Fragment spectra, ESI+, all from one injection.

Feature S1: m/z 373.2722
95.085  26 C7H11+
107.085  24 C8H11+
119.086  36 C9H11+
133.100  34 C10H13+
135.114  25
137.059  82 C8H9O2+
145.028  48 C9H5O2+
145.101  100 C11H13+
147.116  26 C11H15+
149.132  25 C11H17+
159.117  26 C12H15+
161.131  40 C12H17+
177.055  55 C10H9O3+
185.133  26 C14H17+
199.147  36 C15H19+
213.161  31 C16H21+
215.177  32 C16H23+
309.254  34 C23H33+
ID: Ion formula C24H37O3+; adduct and structure open. May be an in-source fragment. (p = 1.00). Observed at 5.9 min.

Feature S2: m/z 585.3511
114.055  22 C5H8NO2+
154.049  25 C7H8NO3+
201.164  13 C15H21+
211.069  69 C9H11N2O4+
213.163  13 C16H21+
245.193  12 C14H29OS+
295.241  33 C22H31+
297.254  19
309.253  13 C18H33N2O2+
321.257  45
322.261  14
339.266  56
340.269  22
368.294  25
396.285  100
397.285  23 C22H41N2O2S+
414.295  20
549.318  12
ID: Formula only (level 4): C30H52N2O7S, [M+H]+. Observed at 6.0 min.

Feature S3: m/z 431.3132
143.085  59 C11H11+
145.102  67 C11H13+
159.115  28 C12H15+
169.101  38 C13H13+
183.117  32 C14H15+
185.132  34 C14H17+
197.133  31 C15H17+
199.146  23 C15H19+
223.147  24 C17H19+
225.161  40 C17H21+
251.176  49
253.196  30 C19H25+
269.190  49 C19H25O+
287.197  36
377.283  34 C27H37O+
395.292  100 C27H39O2+
396.295  34
413.307  25 C27H41O3+
ID: Ion formula C27H43O4+; adduct and structure open. Likely class: Steroids and steroid derivatives. (p = 1.00). Observed at 6.0 min.

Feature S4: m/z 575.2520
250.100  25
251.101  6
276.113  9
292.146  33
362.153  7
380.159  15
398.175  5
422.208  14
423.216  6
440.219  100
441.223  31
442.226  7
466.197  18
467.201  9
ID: Formula C33H35FN2O6, ion [M+H]+. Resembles para-Hydroxyatorvastatin (CC(C)c1c(C(=O)Nc2ccc(O)cc2)c(-c2ccccc2)c(-c2ccc(F)cc2)n1CCC(O)CC(O)CC(=O)O) but not peak for peak; possibly an isomer. The spectrum does not separate it from ortho-Hydroxyatorvastatin (CC(C)c1c(C(=O)Nc2ccccc2O)c(-c2ccccc2)c(-c2ccc(F)cc2)n1CCC(O)CC(O)CC(=O)O). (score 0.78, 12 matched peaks). Observed at 6.0 min.

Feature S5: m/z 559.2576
250.100  54 C17H13FN+
251.105  9
276.115  22
277.079  6 C13H13N2O5+
292.149  45 C20H19FN+
293.151  10
336.173  6
362.149  11
380.164  29
380.204  5 C24H27FNO2+
381.162  7
398.169  9
404.199  7
422.210  20
440.219  100
441.228  29
442.230  6
466.195  8 C30H28NO4+
ID: C33H36FN2O5+; most likely C33H35FN2O5 as [M+H]+. No structure assigned. Likely class: Pyrroles. (p = 0.98). Observed at 6.1 min.

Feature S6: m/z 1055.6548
155.067  8 C3H11N2O5+
205.104  5
339.267  6 C24H35O+
340.275  4
492.307  100 C31H42NO4+
493.310  33
494.311  8
510.315  47
511.322  15
528.329  56
529.334  27
530.341  7
ID: Ion formula C62H91N2O12+; adduct and structure open. (p = 0.92). Observed at 6.1 min.

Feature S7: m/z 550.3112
97.013  6 CH5O5+
123.042  6 C5H8NaO2+
123.080  6 C8H11O+
136.111  8 C9H14N+
137.056  5 C6H10NaO2+
170.084  4
180.098  15 C8H15NNaO2+
181.102  9 C14H13+
197.115  5
209.113  6 C10H18NaO3+
217.086  5 C13H13O3+
259.177  9
290.153  4
532.298  8 C31H43NNaO5+
533.294  6
547.272  4
548.290  9
550.308  100 precursor
ID: C31H45NNaO6+; most likely C31H45NO6 as [M+Na]+. No structure assigned. Likely class: Steroids and steroid derivatives. Another ion of the same compound would help confirm this. (p = 0.91). Observed at 6.1 min.

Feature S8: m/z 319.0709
107.084  4
121.028  49 C7H5O2+
138.994  100 C7H4ClO+ (piece *C(=O)c1ccc(Cl)cc1)
139.998  7
140.991  26
233.034  31 C13H10ClO2+ (piece *Oc1ccc(C(=O)c2ccc(Cl)cc2)cc1)
235.033  8
ID: Fenofibric acid, C17H15ClO4, [M+H]+, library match (level 2). SMILES CC(C)(Oc1ccc(C(=O)c2ccc(Cl)cc2)cc1)C(=O)O. (Benzenoids / Benzene and substituted derivatives). Observed at 6.2 min.

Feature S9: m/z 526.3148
145.101  39 C11H13+
147.115  10 C11H15+
149.131  16 C11H17+
161.132  8 C12H17+
199.146  11
201.162  11 C15H21+
213.163  10 C16H21+
215.178  15 C16H23+
227.177  6 C17H23+
245.151  7 C16H21O2+
309.254  100 C23H33+
310.257  25
319.238  10
337.248  21
338.253  6
355.259  38 C24H35O2+
356.264  12
373.270  7 C24H37O3+
ID: Level 4: C28H48NO6S+. Observed at 6.2 min.

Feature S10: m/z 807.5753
357.274  5
415.278  100 C24H40NaO4+
416.282  24
433.288  15
ID: Ion formula C48H80NaO8+; adduct and structure open. Likely class: Steroids and steroid derivatives. (p = 0.97). Observed at 6.2 min.

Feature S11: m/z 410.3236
95.086  18 C7H11+
109.102  17 C8H13+
121.102  22 C9H13+
133.101  19 C10H13+
135.117  36 C10H15+
147.118  23 C11H15+
149.131  30 C11H17+
161.132  26 C12H17+
163.146  19 C12H19+
175.147  19 C13H19+
201.163  20 C15H21+
215.180  45 C16H23+
221.151  17
247.169  24
261.186  18
275.199  16
357.280  100 C24H37O2+
358.282  26
ID: C24H40O4, [M+NH4]+: Deoxycholic acid or an isomer (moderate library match). CC(CCC(=O)O)C1CCC2C3CCC4CC(O)CCC4(C)C3CC(O)C12C Alternative with the same formula: ChenoDeoxyCholic acid (CC(CCC(=O)O)C1CCC2C3C(O)CC4CC(O)CCC4(C)C3CCC12C). Observed at 6.2 min.

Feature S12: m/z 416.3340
85.029  100 C4H5O2+
121.098  5
144.100  26 C7H14NO2+
145.048  8 C6H9O4+
162.111  5 C7H16NO3+
237.220  5 C16H29O+
339.253  10 C20H35O4+
416.333  24 precursor
ID: [M+H]+ of CAR 16:0;O, C23H45NO5 (rule-based lipid annotation). The places of the oxygens and of any double bond are not determined. Observed at 6.6 min.

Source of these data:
Listed for the study as a whole: Homo sapiens, Bacteria
Mass spectrometer: Orbitrap Fusion
Preparation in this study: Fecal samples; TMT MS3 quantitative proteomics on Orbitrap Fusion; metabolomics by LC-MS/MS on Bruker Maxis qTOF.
Title: UC Severity Multiomics MSV000082094
